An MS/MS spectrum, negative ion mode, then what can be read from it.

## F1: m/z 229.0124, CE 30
- STRONG: 78.9588 [O3P-] 96.9694 [H2O4P-]
- MEDIUM: 87.0449 [C4H7O2-] 89.0242 [C3H5O3-] 115.0875 130.0872 133.0520 138.9801 [C2H4O5P-] 185.1658
- WEAK: 58.0830 158.1187
Interpretation: Composition C5H10O8P-; not identified further. RT = 6.0 min

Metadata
Species: Mus musculus
Mass spectrometer: Thermo Scientific Orbitrap Fusion
Material: liver
Treatment: water (control)
Method: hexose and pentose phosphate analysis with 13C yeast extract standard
Time: 2 days
Genotype: Slc25a13 and Gpd2 double knockout
Run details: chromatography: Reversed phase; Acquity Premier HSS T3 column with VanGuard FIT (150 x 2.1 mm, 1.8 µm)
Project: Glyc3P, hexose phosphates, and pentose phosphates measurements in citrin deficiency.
